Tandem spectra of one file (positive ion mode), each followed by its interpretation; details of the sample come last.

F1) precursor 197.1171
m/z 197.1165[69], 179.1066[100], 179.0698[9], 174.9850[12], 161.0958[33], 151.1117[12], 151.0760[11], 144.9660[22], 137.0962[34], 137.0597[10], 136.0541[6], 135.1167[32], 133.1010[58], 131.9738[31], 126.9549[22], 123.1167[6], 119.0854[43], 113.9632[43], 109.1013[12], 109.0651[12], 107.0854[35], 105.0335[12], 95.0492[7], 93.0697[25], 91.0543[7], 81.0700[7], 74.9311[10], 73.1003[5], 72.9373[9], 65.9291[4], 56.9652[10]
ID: Best ion formula, uncertain: C11H17O3+. Elutes at 2.7 min.
Assigned peaks: m/z 73.1003 C5H13+; m/z 81.0700 C6H9+; m/z 91.0543 C7H7+; m/z 93.0697 C7H9+; m/z 95.0492 C6H7O+; m/z 105.0335 C7H5O+ (loss of C4H12O2); m/z 107.0854 C8H11+ (loss of C3H6O3); m/z 109.0651 C7H9O+ (loss of C4H8O2); m/z 109.1013 C8H13+ (loss of C3H4O3); m/z 119.0854 C9H11+ (loss of C2H6O3); m/z 123.1167 C9H15+ (loss of C2H2O3); m/z 133.1010 C10H13+ (loss of CH2O2 + H2O); m/z 135.1167 C10H15+ (loss of CH2O3); m/z 137.0597 C8H9O2+ (loss of C3H8O); m/z 137.0962 C9H13O+ (loss of C2H4O2); m/z 151.0760 C9H11O2+ (loss of C2H6O); m/z 151.1117 C10H15O+ (loss of CH2O2); m/z 161.0958 C11H13O+ (loss of 2 H2O); m/z 179.1066 C11H15O2+ (loss of H2O); m/z 197.1165 C11H17O3+ precursor
Chance of each structure for C11H16O3 [M+H]+: Loliolide, CC1(C)CC(O)CC2(C)OC(=O)C=C12: 0.11; something else: 0.89

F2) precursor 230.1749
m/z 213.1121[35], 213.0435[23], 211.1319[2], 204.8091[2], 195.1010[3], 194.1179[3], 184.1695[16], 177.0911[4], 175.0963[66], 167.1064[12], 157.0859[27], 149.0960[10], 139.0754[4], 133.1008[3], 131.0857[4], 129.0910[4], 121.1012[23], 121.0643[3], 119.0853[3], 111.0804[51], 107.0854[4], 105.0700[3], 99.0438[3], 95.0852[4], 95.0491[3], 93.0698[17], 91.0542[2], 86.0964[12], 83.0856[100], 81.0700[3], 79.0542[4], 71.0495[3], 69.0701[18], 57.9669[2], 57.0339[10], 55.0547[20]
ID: Ion formula C12H24NO3+; adduct and structure open. Elutes at 2.6 min.
Assigned peaks: m/z 55.0547 C4H7+; m/z 57.0339 C3H5O+; m/z 69.0701 C5H9+; m/z 83.0856 C6H11+; m/z 86.0964 C5H12N+; m/z 93.0698 C7H9+; m/z 111.0804 C7H11O+; m/z 121.1012 C9H13+; m/z 131.0857 C10H11+ (loss of C2H13NO3); m/z 149.0960 C10H13O+ (loss of C2H11NO2); m/z 157.0859 C8H13O3+ (loss of C4H11N); m/z 167.1064 C10H15O2+ (loss of C2H9NO); m/z 184.1695 C11H22NO+ (loss of CH2O2)
Chance of each structure for C12H23NO3 [M+H]+: CC(C)CNC(=O)CCCCCCC(=O)O (in silico): 0.09; 8-(butylamino)-8-oxooctanoic acid, CCCCNC(=O)CCCCCCC(=O)O: 0.08; 8-(diethylamino)-8-oxooctanoic acid, CCN(CC)C(=O)CCCCCCC(=O)O: 0.04; something else: 0.79

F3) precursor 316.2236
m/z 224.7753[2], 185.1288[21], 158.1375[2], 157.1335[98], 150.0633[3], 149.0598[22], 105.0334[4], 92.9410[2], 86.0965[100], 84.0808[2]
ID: Ion C15H30N3O4+, likely [M+H]+ of C15H29N3O4; structure open. Elutes at 2.6 min.
Assigned peaks: m/z 86.0965 C5H12N+; m/z 149.0598 C9H9O2+; m/z 157.1335 C8H17N2O+; m/z 185.1288 C9H17N2O2+
Chance of each structure for C15H29N3O4 [M+H]+: Ala-Ile-Ile, CCC(C)C(NC(=O)C(NC(=O)C(C)N)C(C)CC)C(=O)O: 0.08; Ala-Ile-Leu, CCC(C)C(NC(=O)C(C)N)C(=O)NC(CC(C)C)C(=O)O: 0.06; Ala-Leu-Ile, CCC(C)C(NC(=O)C(CC(C)C)NC(=O)C(C)N)C(=O)O: 0.05; Ala-Leu-Leu, CC(C)CC(NC(=O)C(CC(C)C)NC(=O)C(C)N)C(=O)O: 0.03; something else: 0.78

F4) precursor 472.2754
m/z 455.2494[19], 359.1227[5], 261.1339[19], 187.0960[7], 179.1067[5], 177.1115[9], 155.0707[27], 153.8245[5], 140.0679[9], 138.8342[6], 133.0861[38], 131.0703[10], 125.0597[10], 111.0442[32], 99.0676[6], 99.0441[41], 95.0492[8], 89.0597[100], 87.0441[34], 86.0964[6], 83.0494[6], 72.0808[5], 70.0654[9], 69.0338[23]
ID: Ion C20H42NO11+, likely [M+NH4]+ of C20H38O11; structure open. Elutes at 2.6 min.
Assigned peaks: m/z 69.0338 C4H5O+; m/z 83.0494 C5H7O+; m/z 87.0441 C4H7O2+; m/z 89.0597 C4H9O2+; m/z 95.0492 C6H7O+; m/z 99.0441 C5H7O2+; m/z 111.0442 C6H7O2+; m/z 125.0597 C7H9O2+; m/z 131.0703 C6H11O3+; m/z 133.0861 C6H13O3+; m/z 155.0707 C8H11O3+; m/z 177.1115 C8H17O4+; m/z 179.1067 C11H15O2+; m/z 187.0960 C9H15O4+; m/z 455.2494 C20H39O11+ (loss of NH3)
Chance of each structure for C20H38O11 [M+NH4]+: OCCOCCOCCOCCOC1COC2C(OCCOCCOCCO)COC12 (in silico): 0.12; OCCOCCOCCOCCOC=COC=COCCOCCOCCOCCO (in silico): 0.03; something else: 0.85

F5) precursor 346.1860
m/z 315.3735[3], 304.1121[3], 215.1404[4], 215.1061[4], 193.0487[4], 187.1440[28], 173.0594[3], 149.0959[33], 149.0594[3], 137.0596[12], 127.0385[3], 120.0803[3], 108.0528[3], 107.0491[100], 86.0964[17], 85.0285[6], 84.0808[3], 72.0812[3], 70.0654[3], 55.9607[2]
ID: Ion C16H28NO7+, likely [M+NH4]+ of C16H24O7; structure open. Elutes at 2.6 min.
Assigned peaks: m/z 85.0285 C4H5O2+; m/z 107.0491 C7H7O+; m/z 137.0596 C8H9O2+; m/z 149.0959 C10H13O+; m/z 215.1061 C14H15O2+
Chance of each structure for C16H24O7 [M+NH4]+: Rhododendrin, CC(CCc1ccc(O)cc1)OC1OC(CO)C(O)C(O)C1O: 0.42; CC(O)CCc1ccc(OC2OC(CO)C(O)C(O)C2O)cc1: 0.19; CC(CCc1ccc(O)cc1)OC1C(O)C(O)OC(CO)C1O: 0.03; something else: 0.36

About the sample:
Sample origin: Homo sapiens
Mass spectrometer: Q Exactive
Study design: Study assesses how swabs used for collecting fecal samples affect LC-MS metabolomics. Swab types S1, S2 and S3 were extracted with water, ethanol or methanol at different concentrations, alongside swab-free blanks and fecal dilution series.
Dose: 10 mg feces
Dilution factor: DF10
Method: C18 RP-UHPLC Q Exactive positive
Material: feces
Study: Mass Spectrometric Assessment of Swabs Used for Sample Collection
